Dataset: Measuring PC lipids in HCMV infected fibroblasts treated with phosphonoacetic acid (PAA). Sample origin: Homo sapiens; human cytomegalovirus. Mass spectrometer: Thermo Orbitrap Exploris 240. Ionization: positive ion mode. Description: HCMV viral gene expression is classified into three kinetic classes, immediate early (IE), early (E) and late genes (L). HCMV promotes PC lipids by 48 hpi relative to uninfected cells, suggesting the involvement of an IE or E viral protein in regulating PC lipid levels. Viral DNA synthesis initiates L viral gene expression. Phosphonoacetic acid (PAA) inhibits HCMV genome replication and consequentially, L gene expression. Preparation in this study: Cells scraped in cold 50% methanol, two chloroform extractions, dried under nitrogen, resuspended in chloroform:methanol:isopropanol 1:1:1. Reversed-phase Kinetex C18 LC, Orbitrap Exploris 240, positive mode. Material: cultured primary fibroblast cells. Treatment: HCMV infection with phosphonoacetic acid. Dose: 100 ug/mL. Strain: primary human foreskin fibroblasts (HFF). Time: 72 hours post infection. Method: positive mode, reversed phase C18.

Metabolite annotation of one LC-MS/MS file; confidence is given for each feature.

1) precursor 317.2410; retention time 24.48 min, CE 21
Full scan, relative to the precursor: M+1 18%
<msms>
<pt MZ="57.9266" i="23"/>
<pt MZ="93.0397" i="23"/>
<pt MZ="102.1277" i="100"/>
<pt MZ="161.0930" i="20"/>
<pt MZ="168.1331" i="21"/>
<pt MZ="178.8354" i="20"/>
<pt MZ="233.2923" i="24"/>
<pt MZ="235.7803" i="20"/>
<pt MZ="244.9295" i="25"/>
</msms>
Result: Unassigned.

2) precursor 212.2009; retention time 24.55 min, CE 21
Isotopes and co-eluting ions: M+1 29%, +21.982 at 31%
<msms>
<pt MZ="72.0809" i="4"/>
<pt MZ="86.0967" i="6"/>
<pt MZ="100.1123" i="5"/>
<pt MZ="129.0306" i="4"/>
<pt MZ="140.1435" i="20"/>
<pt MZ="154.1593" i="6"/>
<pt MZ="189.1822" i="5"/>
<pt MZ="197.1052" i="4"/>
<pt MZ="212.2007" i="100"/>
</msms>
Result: Composition C13H26NO+; not identified further.
Peak formulas, by exact mass: m/z 72.0809 C4H10N+; m/z 86.0967 C5H12N+; m/z 100.1123 C6H14N+; m/z 140.1435 C9H18N+ loss of C4H8O; m/z 154.1593 C10H20N+ loss of C3H6O; m/z 212.2007 precursor

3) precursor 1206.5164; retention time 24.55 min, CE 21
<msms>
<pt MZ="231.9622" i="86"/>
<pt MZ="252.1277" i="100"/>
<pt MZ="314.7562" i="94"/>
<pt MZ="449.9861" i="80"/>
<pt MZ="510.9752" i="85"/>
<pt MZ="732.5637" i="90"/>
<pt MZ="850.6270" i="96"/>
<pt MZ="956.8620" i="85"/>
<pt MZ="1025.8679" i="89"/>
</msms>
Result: Not annotated.

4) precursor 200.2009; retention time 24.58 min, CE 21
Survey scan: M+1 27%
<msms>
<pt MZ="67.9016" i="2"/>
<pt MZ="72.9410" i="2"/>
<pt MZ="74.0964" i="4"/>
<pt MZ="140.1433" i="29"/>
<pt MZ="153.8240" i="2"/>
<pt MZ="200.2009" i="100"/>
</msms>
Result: Composition C12H26NO+; not identified further.
Peak formulas, by exact mass: m/z 74.0964 C4H12N+; m/z 140.1433 C9H18N+ loss of C3H8O; m/z 200.2009 precursor

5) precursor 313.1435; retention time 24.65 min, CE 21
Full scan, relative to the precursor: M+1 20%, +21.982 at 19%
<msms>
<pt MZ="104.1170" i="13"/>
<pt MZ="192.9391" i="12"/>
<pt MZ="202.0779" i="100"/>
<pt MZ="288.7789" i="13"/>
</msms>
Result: Composition C19H21O4+; not identified further.
Peak formulas, by exact mass: m/z 202.0779 C16H10+•

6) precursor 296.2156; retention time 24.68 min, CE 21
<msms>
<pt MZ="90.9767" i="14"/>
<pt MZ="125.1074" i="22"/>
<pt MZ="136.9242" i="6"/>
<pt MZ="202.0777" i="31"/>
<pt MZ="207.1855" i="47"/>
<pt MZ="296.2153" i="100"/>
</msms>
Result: Unknown.

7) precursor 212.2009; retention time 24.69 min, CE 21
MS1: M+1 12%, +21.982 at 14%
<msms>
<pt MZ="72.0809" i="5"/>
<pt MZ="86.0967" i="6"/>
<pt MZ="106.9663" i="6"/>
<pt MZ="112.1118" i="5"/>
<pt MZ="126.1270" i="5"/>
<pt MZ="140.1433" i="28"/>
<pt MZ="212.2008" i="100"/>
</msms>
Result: Composition C13H26NO+; not identified further.
Peak formulas, by exact mass: m/z 72.0809 C4H10N+; m/z 86.0967 C5H12N+; m/z 112.1118 C7H14N+; m/z 126.1270 C8H16N+ loss of C5H10O; m/z 140.1433 C9H18N+ loss of C4H8O; m/z 212.2008 precursor

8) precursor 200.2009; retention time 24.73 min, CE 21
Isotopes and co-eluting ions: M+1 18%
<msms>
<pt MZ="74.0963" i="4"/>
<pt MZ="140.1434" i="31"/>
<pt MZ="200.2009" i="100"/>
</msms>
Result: Composition C12H26NO+; not identified further.
Peak formulas, by exact mass: m/z 74.0963 C4H12N+; m/z 140.1434 C9H18N+ loss of C3H8O; m/z 200.2009 precursor

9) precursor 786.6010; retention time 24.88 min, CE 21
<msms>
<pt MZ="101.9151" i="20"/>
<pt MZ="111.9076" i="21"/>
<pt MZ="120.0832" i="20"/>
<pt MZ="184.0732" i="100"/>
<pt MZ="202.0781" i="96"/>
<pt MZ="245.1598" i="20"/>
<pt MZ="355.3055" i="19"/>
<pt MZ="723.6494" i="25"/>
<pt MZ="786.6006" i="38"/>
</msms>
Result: Lipid: PC 36:2 (C44H84NO8P, [M+H]+).
Peak formulas, by exact mass: m/z 184.0732 C5H15NO4P+; m/z 786.6006 precursor

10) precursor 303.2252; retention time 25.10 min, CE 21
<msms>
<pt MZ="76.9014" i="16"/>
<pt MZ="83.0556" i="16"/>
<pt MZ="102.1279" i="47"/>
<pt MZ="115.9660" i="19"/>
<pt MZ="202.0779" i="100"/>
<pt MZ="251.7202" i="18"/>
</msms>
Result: Not annotated.

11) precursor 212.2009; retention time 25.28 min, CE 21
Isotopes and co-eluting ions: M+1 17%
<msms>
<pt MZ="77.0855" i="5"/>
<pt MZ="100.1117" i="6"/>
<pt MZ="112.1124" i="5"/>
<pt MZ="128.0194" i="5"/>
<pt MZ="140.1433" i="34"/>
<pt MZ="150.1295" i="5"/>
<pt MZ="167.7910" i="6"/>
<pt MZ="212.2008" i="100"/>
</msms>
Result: Composition C13H26NO+; not identified further.
Peak formulas, by exact mass: m/z 100.1117 C6H14N+; m/z 112.1124 C7H14N+; m/z 140.1433 C9H18N+ loss of C4H8O; m/z 212.2008 precursor

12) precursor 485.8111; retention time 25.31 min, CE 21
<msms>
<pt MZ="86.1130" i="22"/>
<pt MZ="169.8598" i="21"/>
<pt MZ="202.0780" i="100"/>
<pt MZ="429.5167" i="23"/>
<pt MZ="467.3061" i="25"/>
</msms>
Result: Unassigned.
